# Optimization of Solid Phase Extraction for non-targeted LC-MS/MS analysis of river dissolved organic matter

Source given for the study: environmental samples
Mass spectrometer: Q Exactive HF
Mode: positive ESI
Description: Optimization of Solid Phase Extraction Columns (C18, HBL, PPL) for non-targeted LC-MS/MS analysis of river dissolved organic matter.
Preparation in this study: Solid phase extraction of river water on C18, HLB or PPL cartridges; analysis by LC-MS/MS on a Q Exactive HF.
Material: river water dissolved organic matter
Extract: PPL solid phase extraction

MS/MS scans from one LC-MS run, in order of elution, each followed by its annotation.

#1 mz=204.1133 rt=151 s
20-100%: 56.050 [C3H6N+],204.116 [precursor]. 5-20%: 83.061 [C4H7N2+],85.077 [C4H9N2+],94.066 [C6H8N+],146.060 [C9H8NO+],159.092 [C10H11N2+],187.087 [C11H11N2O+]. 0-5%: 189.090.
Call: Neutral formula C11H13N3O ([M+H]+); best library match 4-Aminoantipyrine, SMILES Cc1c(N)c(=O)n(-c2ccccc2)n1C.

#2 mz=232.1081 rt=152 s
20-100%: 56.050 [C3H6N+],83.061 [C4H7N2+],104.050 [C7H6N+],204.113 [C11H14N3O+],214.097 [C12H12N3O+],232.108 [precursor]. 5-20%: 85.077 [C4H9N2+],94.066 [C6H8N+],111.056 [C5H7N2O+],146.060 [C9H8NO+],159.092 [C10H11N2+],173.071 [C10H9N2O+],187.087 [C11H11N2O+]. 0-5%: 145.076 [C9H9N2+].
Call: [M+H]+, C12H13N3O2, Cc1c(NC=O)c(=O)n(-c2ccccc2)n1C, 4-Formylaminoantipyrine [level 2] Regioisomers cannot be ruled out by MS2.

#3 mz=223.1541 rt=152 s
20-100%: 89.060 [C4H9O2+]. 5-20%: 59.050 [C3H7O+],69.071 [C5H9+],81.071 [C6H9+],87.045 [C4H7O2+],91.058,121.065 [C8H9O+],121.102 [C9H13+],135.080 [C9H11O+],144.081,147.102 [C7H15O3+],163.112,177.090,187.051,205.062,207.033,209.012. 0-5%: 95.050 [C6H7O+],99.081 [C6H11O+],107.086 [C8H11+],112.076,163.075.
Call: Ion C10H23O5+, likely [M+H]+ of C10H22O5; structure open.

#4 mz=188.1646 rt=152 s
20-100%: 86.097 [C5H12N+],100.113 [C6H14N+],132.102 [C6H14NO2+],142.159 [C9H20N+],188.165 [precursor]. 5-20%: 57.071 [C4H9+]. 0-5%: 58.066 [C3H8N+],76.040 [C2H6NO2+].
Call: Ion C10H22NO2+, likely [M+H]+ of C10H21NO2; structure open.
Candidates for C10H21NO2 [M+H]+, with the chance of each: 0.36 2-(dibutylamino)acetic acid, CCCCN(CCCC)CC(=O)O; 0.64 other

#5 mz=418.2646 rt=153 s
20-100%: 89.060 [C4H9O2+],101.060 [C5H9O2+],133.086 [C6H13O3+],145.086 [C7H13O3+]. 5-20%: 57.034 [C3H5O+],87.045 [C4H7O2+].
Call: Ion C17H40NO10+, likely [M+NH4]+ of C17H36O10; structure open. Class: Glycerolipids.
Candidates for C17H36O10 [M+NH4]+, with the chance of each: 0.08 OCCOCCOCCOCCOCCOCC(O)COCCOCCO (in silico); 0.07 OCCOCCOCCOCCOCC(O)COCCOCCOCCO (in silico); 0.85 other

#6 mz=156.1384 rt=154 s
20-100%: 99.081 [C6H11O+],156.138 [precursor]. 5-20%: 53.940,58.066 [C3H8N+],69.070 [C5H9+],71.086 [C5H11+],72.045 [C3H6NO+],94.066 [C6H8N+],97.065 [C6H9O+],100.112 [C6H14N+],110.071,126.956,128.107 [C7H14NO+]. 0-5%: 55.055 [C4H7+],95.085 [C7H11+],96.046,96.053,110.097 [C7H12N+],111.080 [C7H11O+],138.037,138.091,144.966.
Call: Ion C9H18NO+, likely [M+H]+ of C9H17NO; structure open.

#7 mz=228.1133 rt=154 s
20-100%: 83.061 [C4H7N2+],104.050 [C7H6N+],159.092 [C10H11N2+],228.113 [precursor]. 5-20%: 94.066 [C6H8N+],145.076 [C9H9N2+],145.089,159.056 [C9H7N2O+],172.063 [C10H8N2O+•],173.071 [C10H9N2O+],185.071 [C11H9N2O+],186.079 [C11H10N2O+•],187.087 [C11H11N2O+],213.090 [C12H11N3O+•],226.098. 0-5%: 56.050 [C3H6N+],96.081 [C6H10N+],119.061 [C7H7N2+],131.061 [C8H7N2+],144.081 [C10H10N+],171.055 [C10H7N2O+],171.092 [C11H11N2+].
Call: Ion formula C13H14N3O+; adduct and structure open.

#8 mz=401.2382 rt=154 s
20-100%: 89.060 [C4H9O2+],133.086 [C6H13O3+]. 5-20%: 57.034 [C3H5O+],87.045 [C4H7O2+],101.060 [C5H9O2+],145.086 [C7H13O3+]. 0-5%: 59.050 [C3H7O+].
Call: Ion C17H37O10+, likely [M+H]+ of C17H36O10; structure open.
Candidates for C17H36O10 [M+H]+, with the chance of each: 0.08 OCCOCCOCCOCCOCC(O)COCCOCCOCCO (in silico); 0.03 OCCOCCOCCOCCOCC(CO)OCCOCCOCCO (in silico); 0.89 other

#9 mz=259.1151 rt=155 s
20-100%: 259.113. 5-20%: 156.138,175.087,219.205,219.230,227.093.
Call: Unassigned.

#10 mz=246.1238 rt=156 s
20-100%: 83.061 [C4H7N2+],104.050 [C7H6N+],204.113 [C11H14N3O+],228.113 [C13H14N3O+]. 5-20%: 56.050 [C3H6N+],94.066 [C6H8N+],159.092 [C10H11N2+],187.087 [C11H11N2O+],246.124 [precursor].
Call: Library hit: 4-Acetamidoantipyrine; C13H15N3O2; [M+H]+; O=c1c(NC(C)=O)c(C)n(C)n1-c1ccccc1.

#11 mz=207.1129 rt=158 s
20-100%: 91.055 [C7H7+],119.086 [C9H11+],162.091 [C10H12NO+]. 5-20%: 106.066 [C7H8N+],117.070 [C9H9+],180.080,207.114 [precursor]. 0-5%: 134.096 [C9H12N+].
Call: [M+H]+, C11H14N2O2, c1ccccc1C(CC)(C(N)=O)C(N)=O, Phenylethylmalonamide [level 2] No standard was run, so an isomer is possible.

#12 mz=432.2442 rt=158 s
20-100%: 89.060 [C4H9O2+],101.060 [C5H9O2+],103.039 [C4H7O3+],133.086 [C6H13O3+],145.086 [C7H13O3+]. 5-20%: 57.034 [C3H5O+],74.097,87.045 [C4H7O2+],99.044 [C5H7O2+],220.210. 0-5%: 59.050 [C3H7O+],107.071 [C4H11O3+].
Call: Ion C17H38NO11+, likely [M+NH4]+ of C17H34O11; structure open.

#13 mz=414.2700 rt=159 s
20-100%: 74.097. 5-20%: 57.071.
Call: Unassigned.

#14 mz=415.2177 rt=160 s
20-100%: 89.060 [C4H9O2+],103.039 [C4H7O3+],133.086 [C6H13O3+],145.086 [C7H13O3+]. 5-20%: 57.034 [C3H5O+],74.097,87.045 [C4H7O2+],99.044 [C5H7O2+],101.060 [C5H9O2+]. 0-5%: 59.050 [C3H7O+],107.071 [C4H11O3+],147.065 [C6H11O4+].
Call: Ion C17H35O11+, likely [M+H]+ of C17H34O11; structure open.

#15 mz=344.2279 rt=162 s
20-100%: 89.060 [C4H9O2+],133.086 [C6H13O3+]. 5-20%: 177.112 [C8H17O4+]. 0-5%: 327.201 [C14H31O8+].
Call: [M+NH4]+ of C14H30O8: heptaethylene glycol, OCCOCCOCCOCCOCCOCCOCCO.
Candidates for C14H30O8 [M+NH4]+, with the chance of each: 0.95 heptaethylene glycol, OCCOCCOCCOCCOCCOCCOCCO; 0.05 other

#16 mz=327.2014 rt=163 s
20-100%: 89.060 [C4H9O2+],133.086 [C6H13O3+]. 5-20%: 74.097,164.093,217.987. 0-5%: 87.045 [C4H7O2+].
Call: [M+H]+ of C14H30O8: heptaethylene glycol, OCCOCCOCCOCCOCCOCCOCCO. Class: Organooxygen compounds.
Candidates for C14H30O8 [M+H]+, with the chance of each: 0.95 heptaethylene glycol, OCCOCCOCCOCCOCCOCCOCCO; 0.05 other

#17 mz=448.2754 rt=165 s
20-100%: 87.045 [C4H7O2+],89.060 [C4H9O2+],99.044 [C5H7O2+],101.060 [C5H9O2+],133.086 [C6H13O3+],145.086 [C7H13O3+]. 5-20%: 57.034 [C3H5O+],73.029 [C3H5O2+],74.097,81.034 [C5H5O+],103.039 [C4H7O3+],113.060 [C6H9O2+],125.060 [C7H9O2+],131.070 [C6H11O3+],157.819,175.096 [C8H15O4+],218.955.
Call: Ion C18H42NO11+, likely [M+NH4]+ of C18H38O11; structure open.

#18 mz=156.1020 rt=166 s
20-100%: 67.055 [C5H7+],95.086 [C7H11+],139.075 [C8H11O2+],156.102 [precursor]. 5-20%: 93.070 [C7H9+],111.081 [C7H11O+].
Call: Ion formula C8H14NO2+; adduct and structure open.

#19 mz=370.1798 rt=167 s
20-100%: 112.112 [C7H14N+],242.048 [C10H12NO4S+],370.179 [precursor].
Call: Level 2: Amisulpride | C17H27N3O4S | [M+H]+ | O=S(=O)(CC)c1cc(C(=O)NCC2CCCN2CC)c(OC)cc1N Stereochemistry is not determined.

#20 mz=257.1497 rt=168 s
20-100%: 207.113 [C11H15N2O2+],225.123 [C11H17N2O3+],257.151 [precursor]. 5-20%: 99.044 [C5H7O2+],124.076 [C7H10NO+],137.071 [C7H9N2O+],144.103 [C7H14NO2+],151.086 [C8H11N2O+],153.102 [C8H13N2O+],161.107 [C10H13N2+],163.073,165.102 [C9H13N2O+],179.117 [C10H15N2O+],189.102 [C11H13N2O+],193.134 [C11H17N2O+],220.972,239.140 [C12H19N2O3+]. 0-5%: 151.074,173.109.
Call: Ion C12H21N2O4+, likely [M+H]+ of C12H20N2O4; structure open.

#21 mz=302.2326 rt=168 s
20-100%: 74.097 [C4H12N+]. 5-20%: 57.070 [C4H9+]. 0-5%: 284.137.
Call: Ion formula C16H32NO4+; adduct and structure open.

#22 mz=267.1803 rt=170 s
20-100%: 55.019 [C3H3O+],59.050 [C3H7O+],89.060 [C4H9O2+],133.086 [C6H13O3+],159.021,213.032,231.042,249.052. 5-20%: 57.034 [C3H5O+],102.995,131.026,177.032,196.096,196.938. 0-5%: 103.076 [C5H11O2+],161.096,165.090.
Call: Ion C12H27O6+, likely [M+H]+ of C12H26O6; structure open.
Candidates for C12H26O6 [M+H]+, with the chance of each: 0.12 OCCCOCCCOCCOCCOCCO (in silico); 0.04 CC(O)COC(C)COCCOCCOCCO (in silico); 0.84 other

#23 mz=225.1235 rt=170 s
20-100%: 57.034 [C3H5O+],58.066 [C3H8N+],70.066 [C4H8N+],75.045 [C3H7O2+],88.076 [C4H10NO+],92.050 [C6H6N+],106.066 [C7H8N+],123.092 [C7H11N2+]. 5-20%: 93.058,94.066 [C6H8N+],95.050 [C6H7O+],104.050 [C7H6N+],108.069 [C6H8N2+•],120.045 [C7H6NO+],120.081 [C8H10N+],123.082,126.092 [C7H12NO+],148.076 [C9H10NO+],149.071 [C8H9N2O+],161.108 [C10H13N2+],207.113 [C11H15N2O2+],225.124 [precursor].
Call: Ion C11H17N2O3+, likely [M+H]+ of C11H16N2O3; structure open.

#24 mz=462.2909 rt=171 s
20-100%: 89.060 [C4H9O2+],133.086 [C6H13O3+]. 5-20%: 57.034 [C3H5O+],87.045 [C4H7O2+],101.060 [C5H9O2+],145.086 [C7H13O3+]. 0-5%: 189.112 [C9H17O4+].
Call: Ion C19H44NO11+, likely [M+NH4]+ of C19H40O11; structure open.
Candidates for C19H40O11 [M+NH4]+, with the chance of each: 0.06 OCCOCCOCCOCCOCC(O)COCCOCCOCCOCCO (in silico); 0.05 OCCOCCOCCOCCOCCOCC(O)COCCOCCOCCO (in silico); 0.89 other

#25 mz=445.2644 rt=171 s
20-100%: 89.060 [C4H9O2+],133.086 [C6H13O3+]. 5-20%: 57.034 [C3H5O+],87.045 [C4H7O2+],101.060 [C5H9O2+],145.086 [C7H13O3+].
Call: Ion C19H41O11+, likely [M+H]+ of C19H40O11; structure open.
